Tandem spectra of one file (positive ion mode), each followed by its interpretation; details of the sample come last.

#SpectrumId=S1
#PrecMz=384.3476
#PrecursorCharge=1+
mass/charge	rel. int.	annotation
57.0706	0.07	C4H9+
69.0702	0.10	C5H9+
81.0702	0.34	C6H9+
83.0858	0.14	C6H11+
92.0529	0.11
97.1015	0.18	C7H13+
100.0754	0.09	C5H10NO+
109.1008	0.08	C8H13+
135.1165	0.08	C10H15+
302.1785	0.09
303.3051	0.15	C22H39+ (loss of CH7NO3)
321.3149	0.19	C22H41O+ (loss of CH5NO2)
338.3412	1.00	C22H44NO+ (loss of CH2O2)
378.9101	0.10
Assignment: C23H46NO3+; most likely C23H45NO3 as [M+H]+. No structure assigned. Likely class: Fatty Acyls. (p = 0.95). Observed at 10.8 min.

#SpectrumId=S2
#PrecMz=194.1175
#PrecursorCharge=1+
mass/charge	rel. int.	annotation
58.0657	0.23	C3H8N+ (loss of C8H8O2)
111.9847	0.05
116.9709	0.04
130.9671	0.04
135.0441	0.57	C8H7O2+ (loss of C3H9N)
148.9772	0.25
194.1175	1.00	precursor
Assignment: Ion formula C11H16NO2+; adduct and structure open. (p = 0.99). Observed at 11.6 min.
Possible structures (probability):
- (3-carboxyphenyl)methyl-trimethylazanium, C[N+](C)(C)Cc1cccc(C(=O)O)c1 as [M]+ 35%
- (4-carboxyphenyl)methyl-trimethylazanium, C[N+](C)(C)Cc1ccc(C(=O)O)cc1 as [M]+ 21%
- 1,3-Benzodioxolylbutanamine, CCC(N)Cc1ccc2c(c1)OCO2 as [M+H]+ 5%
- none of these 39%

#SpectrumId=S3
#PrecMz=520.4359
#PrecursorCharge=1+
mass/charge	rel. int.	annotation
57.0704	0.12	C4H9+
71.0857	0.07	C5H11+
128.0911	0.07
149.0599	0.13	C9H9O2+
176.1474	0.08
177.0548	1.00	C10H9O3+
205.2518	0.08
410.7464	0.08
Assignment: C32H58NO4+; most likely C32H54O4 as [M+NH4]+. No structure assigned. (p = 0.97). Observed at 11.6 min.

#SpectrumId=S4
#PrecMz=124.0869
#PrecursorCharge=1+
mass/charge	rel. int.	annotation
81.8789	0.01
83.0606	0.05	C4H7N2+ (loss of C2H3N)
84.0445	0.03
107.0604	0.01	C6H7N2+ (loss of NH3)
124.0870	1.00	precursor
Assignment: Ion formula C6H10N3+; adduct and structure open. Likely class: Diazines. (p = 1.00). Observed at 13.2 min.

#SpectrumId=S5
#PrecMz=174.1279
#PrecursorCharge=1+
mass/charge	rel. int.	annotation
90.9771	0.15
125.0973	0.03
132.0814	0.20	C9H10N+ (loss of C3H6)
145.0889	0.03	C10H11N+•
174.1279	1.00	precursor
Assignment: C12H16N+; most likely C12H15N as [M+H]+. No structure assigned. (p = 0.90). Observed at 13.5 min.

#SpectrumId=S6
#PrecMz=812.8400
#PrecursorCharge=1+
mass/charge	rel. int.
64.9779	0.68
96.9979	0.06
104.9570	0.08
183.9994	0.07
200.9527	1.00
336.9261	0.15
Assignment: Not annotated. Observed at 13.7 min.

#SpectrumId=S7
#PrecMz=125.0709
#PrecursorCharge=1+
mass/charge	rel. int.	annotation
83.0606	0.02	C4H7N2+ (loss of C2H2O)
84.0446	0.39	C4H6NO+ (loss of C2H3N)
107.0606	0.01
125.0711	1.00	precursor
Assignment: Ion formula C6H9N2O+; adduct and structure open. (p = 1.00). Observed at 13.8 min.

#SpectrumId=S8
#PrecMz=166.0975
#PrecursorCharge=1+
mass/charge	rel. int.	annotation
83.0607	0.06	C4H7N2+ (loss of C4H5NO)
84.9460	0.02
124.0871	1.00	C6H10N3+ (loss of C2H2O)
125.0710	0.15	C6H9N2O+ (loss of C2H3N)
125.0821	0.06
125.0905	0.03
125.9725	0.02
142.9670	0.06
148.0869	0.05	C8H10N3+ (loss of H2O)
149.0709	0.04
166.0975	0.25	precursor
Assignment: Ion formula C8H12N3O+; adduct and structure open. (p = 0.99). Observed at 13.8 min.

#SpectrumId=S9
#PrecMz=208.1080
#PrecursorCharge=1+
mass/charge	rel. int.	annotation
83.0605	0.07	C4H7N2+ (loss of C6H7NO2)
84.0446	0.15	C4H6NO+ (loss of C6H8N2O)
107.0605	0.15	C6H7N2+ (loss of C4H7NO2)
115.9643	0.06
117.9596	0.08
124.0871	0.18	C6H10N3+ (loss of C4H4O2)
125.0710	0.11	C6H9N2O+ (loss of C4H5NO)
148.0869	0.08	C8H10N3+ (loss of C2H4O2)
150.0661	0.15	C7H8N3O+ (loss of C3H6O)
165.1138	0.16
166.0977	0.56	C8H12N3O+ (loss of C2H2O)
167.0816	0.29	C8H11N2O2+ (loss of C2H3N)
190.0977	0.31	C10H12N3O+ (loss of H2O)
208.1083	1.00	precursor
Assignment: Ion formula C10H14N3O2+; adduct and structure open. (p = 1.00). Observed at 13.8 min.

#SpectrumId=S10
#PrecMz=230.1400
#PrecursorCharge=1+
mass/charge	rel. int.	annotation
58.0656	0.01	C3H8N+ (loss of C9H8N4)
82.0653	0.02	C5H8N+ (loss of C7H8N4)
107.0606	0.02	C6H7N2+ (loss of C6H9N3)
124.0871	0.07	C6H10N3+ (loss of C6H6N2)
148.0871	0.11	C8H10N3+ (loss of C4H6N2)
149.0708	0.01
149.0814	0.02	C7H9N4+ (loss of C5H7N)
172.0871	0.02	C10H10N3+ (loss of C2H6N2)
189.1137	0.13	C10H13N4+ (loss of C2H3N)
190.0973	0.01
190.1171	0.01
213.1138	0.10	C12H13N4+ (loss of NH3)
214.1163	0.01
230.1405	1.00	precursor
Assignment: Ion formula C12H16N5+; adduct and structure open. Likely class: Diazines. (p = 1.00). Observed at 13.8 min.

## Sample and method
MS platform: Q Exactive
Run type: blank
Data set: ONR Primary - Rat - fecal
